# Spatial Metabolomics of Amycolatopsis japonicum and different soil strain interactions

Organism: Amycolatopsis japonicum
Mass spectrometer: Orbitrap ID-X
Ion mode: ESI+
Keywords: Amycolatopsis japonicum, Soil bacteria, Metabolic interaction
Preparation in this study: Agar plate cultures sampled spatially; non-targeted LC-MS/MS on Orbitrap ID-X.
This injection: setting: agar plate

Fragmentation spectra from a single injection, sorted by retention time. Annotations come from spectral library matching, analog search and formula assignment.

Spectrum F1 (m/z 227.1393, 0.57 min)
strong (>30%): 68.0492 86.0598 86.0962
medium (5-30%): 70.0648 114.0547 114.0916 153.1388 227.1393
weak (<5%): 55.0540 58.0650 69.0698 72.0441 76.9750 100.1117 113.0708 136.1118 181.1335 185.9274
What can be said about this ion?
C11H18N2O3, [M+H]+: cyclo(L-Leu-L-4-Hyp) or an isomer (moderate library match). CC(C)CC1NC(=O)C2CC(O)CN2C1=O. Class: Organic acids and derivatives / Carboxylic acids and derivatives.
Assigned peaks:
  227.1393 precursor
  181.1335 C10H17N2O+ (loss of CH2O2)
  153.1388 C9H17N2+ (loss of C2H2O3)
  136.1118 C9H14N+ (loss of C2H5NO3)
  114.0916 C6H12NO+
  114.0547 C5H8NO2+
  86.0962 C5H12N+
  86.0598 C4H8NO+
  72.0441 C3H6NO+
  70.0648 C4H8N+
  69.0698 C5H9+
  68.0492 C4H6N+
  58.0650 C3H8N+

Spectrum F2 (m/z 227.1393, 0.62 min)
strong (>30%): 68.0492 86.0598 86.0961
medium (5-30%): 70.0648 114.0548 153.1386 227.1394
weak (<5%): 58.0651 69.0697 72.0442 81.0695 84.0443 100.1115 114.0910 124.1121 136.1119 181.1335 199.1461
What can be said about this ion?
[M+H]+ of C11H18N2O3. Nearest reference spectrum cyclo(L-Leu-L-4-Hyp), CC(C)CC1NC(=O)C2CC(O)CN2C1=O; the fit is partial, so an isomer is as likely.
Assigned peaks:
  227.1394 precursor
  181.1335 C10H17N2O+ (loss of CH2O2)
  153.1386 C9H17N2+ (loss of C2H2O3)
  136.1119 C9H14N+ (loss of C2H5NO3)
  114.0910 C6H12NO+
  114.0548 C5H8NO2+
  86.0961 C5H12N+
  86.0598 C4H8NO+
  68.0492 C4H6N+

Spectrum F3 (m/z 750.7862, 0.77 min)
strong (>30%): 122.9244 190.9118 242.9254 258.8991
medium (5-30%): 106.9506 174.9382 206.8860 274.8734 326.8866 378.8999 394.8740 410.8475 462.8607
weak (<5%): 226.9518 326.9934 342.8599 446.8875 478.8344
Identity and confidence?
No confident match or formula.

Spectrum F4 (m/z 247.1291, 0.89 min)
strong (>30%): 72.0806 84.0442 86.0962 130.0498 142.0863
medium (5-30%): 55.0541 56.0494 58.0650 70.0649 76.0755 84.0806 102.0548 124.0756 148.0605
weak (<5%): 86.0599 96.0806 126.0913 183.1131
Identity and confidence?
Ion C10H19N2O5+, likely [M+H]+ of C10H18N2O5; structure open.
Structure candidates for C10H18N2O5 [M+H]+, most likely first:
  0.07 gamma-glutamylvaline, CC(C)C(NC(=O)CCC(N)C(=O)O)C(=O)O
  0.04 Val-Glu, CC(C)C(N)C(=O)NC(CCC(=O)O)C(=O)O
  0.89 not listed
Assigned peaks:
  183.1131 C9H15N2O2+ (loss of CH2O2 + H2O)
  148.0605 C5H10NO4+ (loss of C5H9NO)
  142.0863 C7H12NO2+
  130.0498 C5H8NO3+
  126.0913 C7H12NO+
  124.0756 C7H10NO+
  102.0548 C4H8NO2+
  86.0962 C5H12N+
  86.0599 C4H8NO+
  84.0806 C5H10N+
  84.0442 C4H6NO+
  76.0755 C3H10NO+
  72.0806 C4H10N+
  70.0649 C4H8N+
  58.0650 C3H8N+
  56.0494 C3H6N+
  55.0541 C4H7+

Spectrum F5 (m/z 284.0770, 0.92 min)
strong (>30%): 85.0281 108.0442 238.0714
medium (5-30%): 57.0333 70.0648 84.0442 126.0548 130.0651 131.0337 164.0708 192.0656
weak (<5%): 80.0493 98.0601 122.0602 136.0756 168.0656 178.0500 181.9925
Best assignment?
Ion formula C12H14NO7+; adduct and structure open.
Assigned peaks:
  238.0714 C11H12NO5+ (loss of CH2O2)
  192.0656 C10H10NO3+ (loss of C2H4O4)
  178.0500 C9H8NO3+
  164.0708 C9H10NO2+
  136.0756 C8H10NO+
  131.0337 C5H7O4+
  130.0651 C9H8N+
  126.0548 C6H8NO2+
  122.0602 C7H8NO+
  108.0442 C6H6NO+
  98.0601 C5H8NO+
  85.0281 C4H5O2+
  84.0442 C4H6NO+
  80.0493 C5H6N+
  70.0648 C4H8N+
  57.0333 C3H5O+

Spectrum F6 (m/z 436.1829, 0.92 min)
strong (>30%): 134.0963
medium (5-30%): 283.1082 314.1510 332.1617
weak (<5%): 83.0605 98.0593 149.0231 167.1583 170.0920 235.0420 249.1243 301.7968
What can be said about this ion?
Unknown.

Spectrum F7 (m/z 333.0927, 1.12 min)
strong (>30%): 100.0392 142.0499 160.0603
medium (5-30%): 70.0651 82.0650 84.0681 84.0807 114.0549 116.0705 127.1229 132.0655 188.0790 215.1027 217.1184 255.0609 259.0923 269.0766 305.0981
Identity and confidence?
Ion C12H17N2O9+, likely [M+H]+ of C12H16N2O9; structure open.
Structure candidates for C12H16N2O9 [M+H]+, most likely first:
  0.20 O=C(O)CC(C(=O)O)N1CCN(C(CC(=O)O)C(=O)O)C(=O)C1 (in silico)
  0.80 not listed
Assigned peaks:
  305.0981 C11H17N2O8+ (loss of CO)
  269.0766 C11H13N2O6+ (loss of CH2O2 + H2O)
  259.0923 C10H15N2O6+ (loss of C2H2O3)
  255.0609 C10H11N2O6+ (loss of C2H6O3)
  217.1184 C9H17N2O4+
  215.1027 C9H15N2O4+
  160.0603 C6H10NO4+
  142.0499 C6H8NO3+
  132.0655 C5H10NO3+
  116.0705 C5H10NO2+
  114.0549 C5H8NO2+
  100.0392 C4H6NO2+
  84.0807 C5H10N+
  82.0650 C5H8N+
  70.0651 C4H8N+

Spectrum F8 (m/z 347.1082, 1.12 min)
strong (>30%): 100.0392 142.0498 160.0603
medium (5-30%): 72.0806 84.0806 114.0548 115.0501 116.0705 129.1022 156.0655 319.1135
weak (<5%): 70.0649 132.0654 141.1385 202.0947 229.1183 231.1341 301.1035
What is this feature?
Best ion formula, uncertain: C13H19N2O9+.
Assigned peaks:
  319.1135 C12H19N2O8+ (loss of CO)
  231.1341 C10H19N2O4+
  229.1183 C10H17N2O4+
  160.0603 C6H10NO4+
  156.0655 C7H10NO3+
  142.0498 C6H8NO3+
  129.1022 C6H13N2O+
  116.0705 C5H10NO2+
  115.0501 C4H7N2O2+
  114.0548 C5H8NO2+
  100.0392 C4H6NO2+
  84.0806 C5H10N+
  72.0806 C4H10N+
  70.0649 C4H8N+

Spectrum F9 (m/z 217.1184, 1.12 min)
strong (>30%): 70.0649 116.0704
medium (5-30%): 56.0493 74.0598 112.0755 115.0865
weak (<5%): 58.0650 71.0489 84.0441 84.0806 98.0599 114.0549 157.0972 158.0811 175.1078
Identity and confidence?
Ion formula C9H17N2O4+; adduct and structure open.
Assigned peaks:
  116.0704 C5H10NO2+
  115.0865 C5H11N2O+
  112.0755 C6H10NO+
  74.0598 C3H8NO+
  70.0649 C4H8N+
  56.0493 C3H6N+

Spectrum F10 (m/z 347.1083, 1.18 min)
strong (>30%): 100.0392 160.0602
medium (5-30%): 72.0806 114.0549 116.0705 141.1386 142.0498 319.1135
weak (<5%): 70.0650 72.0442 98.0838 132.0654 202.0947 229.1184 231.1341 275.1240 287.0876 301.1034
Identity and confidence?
Best ion formula, uncertain: C13H19N2O9+.
Assigned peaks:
  319.1135 C12H19N2O8+ (loss of CO)
  231.1341 C10H19N2O4+
  229.1184 C10H17N2O4+
  160.0602 C6H10NO4+
  142.0498 C6H8NO3+
  132.0654 C5H10NO3+
  116.0705 C5H10NO2+
  114.0549 C5H8NO2+
  100.0392 C4H6NO2+
  72.0806 C4H10N+

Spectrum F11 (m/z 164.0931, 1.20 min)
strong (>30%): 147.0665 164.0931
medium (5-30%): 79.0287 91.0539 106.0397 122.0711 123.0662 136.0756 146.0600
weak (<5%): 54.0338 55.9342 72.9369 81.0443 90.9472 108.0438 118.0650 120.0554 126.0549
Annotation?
Ion C7H10N5+, likely [M+H]+ of C7H9N5; structure open.
Assigned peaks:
  164.0931 precursor
  147.0665 C7H7N4+ (loss of NH3)
  123.0662 C5H7N4+ (loss of C2H3N)
  122.0711 C6H8N3+ (loss of CH2N2)
  120.0554 C6H6N3+ (loss of CH4N2)
  106.0397 C5H4N3+ (loss of C2H6N2)
  81.0443 C4H5N2+ (loss of C3H5N3)
  79.0287 C4H3N2+ (loss of C3H7N3)
  54.0338 C3H4N+

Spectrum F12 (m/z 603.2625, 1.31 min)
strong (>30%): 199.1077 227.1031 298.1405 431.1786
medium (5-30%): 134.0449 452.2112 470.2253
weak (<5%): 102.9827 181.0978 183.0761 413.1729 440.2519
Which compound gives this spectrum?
Unassigned.

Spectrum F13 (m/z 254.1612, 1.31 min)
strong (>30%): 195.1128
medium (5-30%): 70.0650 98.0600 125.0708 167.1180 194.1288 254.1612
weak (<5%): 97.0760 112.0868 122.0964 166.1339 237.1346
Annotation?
Ion formula C11H20N5O2+; adduct and structure open. Class: Carboxylic acids and derivatives.
Assigned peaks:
  254.1612 precursor
  195.1128 C10H15N2O2+ (loss of CH5N3)
  194.1288 C10H16N3O+ (loss of CH4N2O)
  167.1180 C9H15N2O+ (loss of C2H5N3O)
  125.0708 C6H9N2O+
  98.0600 C5H8NO+
  70.0650 C4H8N+

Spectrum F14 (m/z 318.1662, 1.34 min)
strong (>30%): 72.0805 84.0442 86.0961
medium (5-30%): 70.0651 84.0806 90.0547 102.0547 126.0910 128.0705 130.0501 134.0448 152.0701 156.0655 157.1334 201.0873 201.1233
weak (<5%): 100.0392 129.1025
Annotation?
Ion C13H24N3O6+, likely [M+H]+ of C13H23N3O6; structure open.
Assigned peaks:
  201.1233 C9H17N2O3+
  201.0873 C8H13N2O4+
  157.1334 C8H17N2O+
  156.0655 C7H10NO3+
  152.0701 C8H10NO2+
  134.0448 C4H8NO4+
  130.0501 C5H8NO3+
  129.1025 C6H13N2O+
  128.0705 C6H10NO2+
  126.0910 C7H12NO+
  102.0547 C4H8NO2+
  100.0392 C4H6NO2+
  90.0547 C3H8NO2+
  86.0961 C5H12N+
  84.0806 C5H10N+
  84.0442 C4H6NO+
  72.0805 C4H10N+
  70.0651 C4H8N+

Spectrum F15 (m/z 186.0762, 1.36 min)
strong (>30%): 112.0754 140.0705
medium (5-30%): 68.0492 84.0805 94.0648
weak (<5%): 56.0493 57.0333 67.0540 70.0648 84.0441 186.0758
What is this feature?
Ion C8H12NO4+, likely [M+H]+ of C8H11NO4; structure open.
Structure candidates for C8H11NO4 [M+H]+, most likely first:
  0.09 CC(=O)CN1C(=O)CCC1C(=O)O (in silico)
  0.05 1-(2-oxopropanoyl)pyrrolidine-2-carboxylic acid, CC(=O)C(=O)N1CCCC1C(=O)O
  0.86 not listed
Assigned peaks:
  186.0758 precursor
  140.0705 C7H10NO2+ (loss of CH2O2)
  112.0754 C6H10NO+ (loss of C2H2O3)
  94.0648 C6H8N+ (loss of C2H4O4)
  84.0805 C5H10N+
  84.0441 C4H6NO+
  68.0492 C4H6N+

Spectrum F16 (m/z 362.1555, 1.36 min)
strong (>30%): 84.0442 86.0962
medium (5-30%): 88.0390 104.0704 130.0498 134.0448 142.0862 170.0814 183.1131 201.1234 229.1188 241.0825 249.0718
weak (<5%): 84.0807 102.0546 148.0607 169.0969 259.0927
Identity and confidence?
Ion C14H24N3O8+, likely [M+H]+ of C14H23N3O8; structure open.
Assigned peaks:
  259.0927 C10H15N2O6+
  249.0718 C8H13N2O7+
  241.0825 C10H13N2O5+
  229.1188 C10H17N2O4+
  201.1234 C9H17N2O3+
  183.1131 C9H15N2O2+
  170.0814 C8H12NO3+
  148.0607 C5H10NO4+
  142.0862 C7H12NO2+
  134.0448 C4H8NO4+
  130.0498 C5H8NO3+
  104.0704 C4H10NO2+
  88.0390 C3H6NO2+
  86.0962 C5H12N+
  84.0442 C4H6NO+

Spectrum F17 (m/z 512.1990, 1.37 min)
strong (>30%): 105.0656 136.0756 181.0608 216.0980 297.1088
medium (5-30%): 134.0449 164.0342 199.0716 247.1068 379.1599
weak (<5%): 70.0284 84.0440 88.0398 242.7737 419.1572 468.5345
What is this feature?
Ion C21H30N5O10+, likely [M+H]+ of C21H29N5O10; structure open. Class: Polypeptides.
Structure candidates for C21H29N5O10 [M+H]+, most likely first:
  0.19 NC(=O)CCC(NC(=O)C(N)CO)C(=O)NC(Cc1ccc(O)cc1)C(=O)NC(CC(=O)O)C(=O)O (in silico)
  0.81 not listed
Assigned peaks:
  297.1088 C13H17N2O6+
  247.1068 C13H15N2O3+
  216.0980 C8H14N3O4+
  199.0716 C8H11N2O4+
  181.0608 C8H9N2O3+
  164.0342 C8H6NO3+
  136.0756 C8H10NO+
  134.0449 C4H8NO4+
  105.0656 C3H9N2O2+
  84.0440 C4H6NO+
  70.0284 C3H4NO+

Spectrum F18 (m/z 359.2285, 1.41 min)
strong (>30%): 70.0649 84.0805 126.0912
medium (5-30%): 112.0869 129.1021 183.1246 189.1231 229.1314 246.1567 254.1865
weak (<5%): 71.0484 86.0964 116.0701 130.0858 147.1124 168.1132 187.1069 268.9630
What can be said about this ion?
Ion C16H31N4O5+, likely [M+H]+ of C16H30N4O5; structure open. Class: Carboxylic acids and derivatives.
Assigned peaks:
  254.1865 C13H24N3O2+
  189.1231 C8H17N2O3+
  183.1246 C8H15N4O+
  168.1132 C8H14N3O+
  147.1124 C6H15N2O2+
  130.0858 C6H12NO2+
  129.1021 C6H13N2O+
  126.0912 C7H12NO+
  116.0701 C5H10NO2+
  112.0869 C5H10N3+
  86.0964 C5H12N+
  84.0805 C5H10N+
  70.0649 C4H8N+

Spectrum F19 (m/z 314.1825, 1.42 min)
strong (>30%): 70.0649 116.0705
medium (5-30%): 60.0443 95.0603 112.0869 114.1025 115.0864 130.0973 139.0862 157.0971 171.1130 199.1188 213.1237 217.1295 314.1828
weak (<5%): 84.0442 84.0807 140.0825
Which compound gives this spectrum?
Ion C13H24N5O4+, likely [M+H]+ of C13H23N5O4; structure open.
Structure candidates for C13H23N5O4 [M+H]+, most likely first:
  0.21 CC(=O)NC(CCCNC(=N)N)C(=O)N1CCCC1C(=O)O (in silico)
  0.79 not listed
Assigned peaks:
  314.1828 precursor
  217.1295 C8H17N4O3+ (loss of C5H7NO)
  213.1237 C10H17N2O3+
  199.1188 C8H15N4O2+
  171.1130 C8H15N2O2+
  157.0971 C7H13N2O2+
  139.0862 C7H11N2O+
  130.0973 C5H12N3O+
  116.0705 C5H10NO2+
  115.0864 C5H11N2O+
  114.1025 C5H12N3+
  112.0869 C5H10N3+
  95.0603 C5H7N2+
  84.0807 C5H10N+
  84.0442 C4H6NO+
  70.0649 C4H8N+
  60.0443 C2H6NO+

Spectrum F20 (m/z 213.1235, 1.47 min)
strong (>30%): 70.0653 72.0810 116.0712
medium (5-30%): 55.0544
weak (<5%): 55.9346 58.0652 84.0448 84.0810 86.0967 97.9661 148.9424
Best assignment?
Ion C10H17N2O3+, likely [M+H]+ of C10H16N2O3; structure open. Class: Carboxylic acids and derivatives.
Structure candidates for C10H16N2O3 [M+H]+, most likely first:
  0.34 Pro-Pro, O=C(O)C1CCCN1C(=O)C1CCCN1
  0.66 not listed
Assigned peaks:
  116.0712 C5H10NO2+ (loss of C5H7NO)
  84.0810 C5H10N+
  72.0810 C4H10N+
  70.0653 C4H8N+
  55.0544 C4H7+

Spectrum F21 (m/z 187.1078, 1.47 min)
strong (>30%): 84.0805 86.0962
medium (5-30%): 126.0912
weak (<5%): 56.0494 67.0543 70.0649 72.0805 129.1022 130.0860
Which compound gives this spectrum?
Ion formula C8H15N2O3+; adduct and structure open.
Assigned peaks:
  126.0912 C7H12NO+ (loss of CH3NO2)
  86.0962 C5H12N+
  84.0805 C5H10N+

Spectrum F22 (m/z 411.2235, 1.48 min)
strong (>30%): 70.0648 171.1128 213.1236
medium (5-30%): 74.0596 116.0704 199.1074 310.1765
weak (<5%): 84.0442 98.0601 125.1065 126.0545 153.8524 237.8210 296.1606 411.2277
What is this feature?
Ion C19H31N4O6+, likely [M+H]+ of C19H30N4O6; structure open. Class: Polypeptides.
Structure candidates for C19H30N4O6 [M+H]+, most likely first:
  0.22 CC(O)C(N)C(=O)N1CCCC1C(=O)N1CCCC1C(=O)N1CCCC1C(=O)O (in silico)
  0.78 not listed
Assigned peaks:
  411.2277 precursor
  310.1765 C15H24N3O4+
  296.1606 C14H22N3O4+
  213.1236 C10H17N2O3+
  199.1074 C9H15N2O3+
  171.1128 C8H15N2O2+
  126.0545 C6H8NO2+
  116.0704 C5H10NO2+
  98.0601 C5H8NO+
  84.0442 C4H6NO+
  74.0596 C3H8NO+
  70.0648 C4H8N+

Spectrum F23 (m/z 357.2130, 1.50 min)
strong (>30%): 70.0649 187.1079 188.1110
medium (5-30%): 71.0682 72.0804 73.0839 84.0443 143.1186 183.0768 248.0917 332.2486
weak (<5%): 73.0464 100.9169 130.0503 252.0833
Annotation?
Ion C16H29N4O5+, likely [M+H]+ of C16H28N4O5; structure open. Class: Polypeptides.
Structure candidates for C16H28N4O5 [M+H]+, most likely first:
  0.48 CC(NC(=O)C1CCCN1C(=O)C(C)NC(=O)C(N)C(C)C)C(=O)O
  0.15 CC(N)C(=O)NC(C(=O)N1CCCC1C(=O)NC(C)C(=O)O)C(C)C
  0.37 not listed
Assigned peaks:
  187.1079 C8H15N2O3+
  183.0768 C8H11N2O3+
  143.1186 C7H15N2O+
  130.0503 C5H8NO3+
  84.0443 C4H6NO+
  72.0804 C4H10N+
  70.0649 C4H8N+

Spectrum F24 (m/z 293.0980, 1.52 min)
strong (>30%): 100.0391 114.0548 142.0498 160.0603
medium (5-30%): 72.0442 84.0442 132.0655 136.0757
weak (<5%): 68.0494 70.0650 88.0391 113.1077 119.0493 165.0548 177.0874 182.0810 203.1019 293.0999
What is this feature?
[M+H]+, C10H16N2O8, O=C(O)CC(NCCNC(CC(=O)O)C(=O)O)C(=O)O, EDDS [level 2]. Compound class: Organic acids and derivatives / Carboxylic acids and derivatives.
Assigned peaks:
  293.0999 precursor
  203.1019 C8H15N2O4+ (loss of C2H2O4)
  177.0874 C6H13N2O4+
  160.0603 C6H10NO4+
  142.0498 C6H8NO3+
  132.0655 C5H10NO3+
  114.0548 C5H8NO2+
  113.1077 C6H13N2+
  100.0391 C4H6NO2+
  88.0391 C3H6NO2+
  72.0442 C3H6NO+
  70.0650 C4H8N+
  68.0494 C4H6N+

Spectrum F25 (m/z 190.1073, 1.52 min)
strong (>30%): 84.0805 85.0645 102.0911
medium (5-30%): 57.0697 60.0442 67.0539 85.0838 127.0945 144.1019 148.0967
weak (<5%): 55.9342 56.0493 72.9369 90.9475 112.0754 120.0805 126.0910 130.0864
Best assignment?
Ion formula C8H16NO4+; adduct and structure open.
Assigned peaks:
  148.0967 C6H14NO3+ (loss of C2H2O)
  144.1019 C7H14NO2+ (loss of CH2O2)
  102.0911 C5H12NO+ (loss of C3H4O3)
  85.0645 C5H9O+
  84.0805 C5H10N+
  67.0539 C5H7+
  60.0442 C2H6NO+
  57.0697 C4H9+

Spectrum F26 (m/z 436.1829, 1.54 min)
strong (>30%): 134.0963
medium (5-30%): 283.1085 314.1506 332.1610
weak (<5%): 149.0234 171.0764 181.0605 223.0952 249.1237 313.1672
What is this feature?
Not annotated.

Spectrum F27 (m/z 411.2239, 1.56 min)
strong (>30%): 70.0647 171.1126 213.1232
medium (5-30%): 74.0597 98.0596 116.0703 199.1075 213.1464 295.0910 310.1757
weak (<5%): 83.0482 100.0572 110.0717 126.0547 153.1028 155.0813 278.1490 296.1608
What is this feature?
Ion C19H31N4O6+, likely [M+H]+ of C19H30N4O6; structure open. Class: Polypeptides.
Structure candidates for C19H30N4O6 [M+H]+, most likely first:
  0.22 CC(O)C(N)C(=O)N1CCCC1C(=O)N1CCCC1C(=O)N1CCCC1C(=O)O (in silico)
  0.78 not listed
Assigned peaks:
  310.1757 C15H24N3O4+
  295.0910 C13H15N2O6+
  213.1232 C10H17N2O3+
  199.1075 C9H15N2O3+
  171.1126 C8H15N2O2+
  155.0813 C7H11N2O2+
  153.1028 C8H13N2O+
  126.0547 C6H8NO2+
  116.0703 C5H10NO2+
  98.0596 C5H8NO+
  74.0597 C3H8NO+
  70.0647 C4H8N+

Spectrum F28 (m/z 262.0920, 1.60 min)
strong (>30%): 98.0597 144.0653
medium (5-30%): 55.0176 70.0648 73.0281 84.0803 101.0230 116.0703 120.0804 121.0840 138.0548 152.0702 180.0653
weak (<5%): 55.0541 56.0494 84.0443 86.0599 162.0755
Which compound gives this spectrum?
Ion formula C10H16NO7+; adduct and structure open. Class: Carboxylic acids and derivatives.
Assigned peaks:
  180.0653 C9H10NO3+ (loss of CH6O4)
  162.0755 C6H12NO4+
  152.0702 C8H10NO2+
  144.0653 C6H10NO3+
  138.0548 C7H8NO2+
  120.0804 C8H10N+
  116.0703 C5H10NO2+
  101.0230 C4H5O3+
  98.0597 C5H8NO+
  84.0803 C5H10N+
  73.0281 C3H5O2+
  70.0648 C4H8N+
  55.0176 C3H3O+

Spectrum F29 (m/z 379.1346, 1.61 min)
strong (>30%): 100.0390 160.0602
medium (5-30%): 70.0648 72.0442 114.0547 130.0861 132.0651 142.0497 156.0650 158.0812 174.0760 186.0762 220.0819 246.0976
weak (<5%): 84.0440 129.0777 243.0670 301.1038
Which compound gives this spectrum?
Ion C14H23N2O10+, likely [M+H]+ of C14H22N2O10; structure open. Class: Carboxylic acids and derivatives.
Assigned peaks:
  246.0976 C10H16NO6+
  220.0819 C8H14NO6+
  186.0762 C8H12NO4+
  174.0760 C7H12NO4+
  160.0602 C6H10NO4+
  158.0812 C7H12NO3+
  156.0650 C7H10NO3+
  142.0497 C6H8NO3+
  132.0651 C5H10NO3+
  130.0861 C6H12NO2+
  114.0547 C5H8NO2+
  100.0390 C4H6NO2+
  84.0440 C4H6NO+
  72.0442 C3H6NO+
  70.0648 C4H8N+
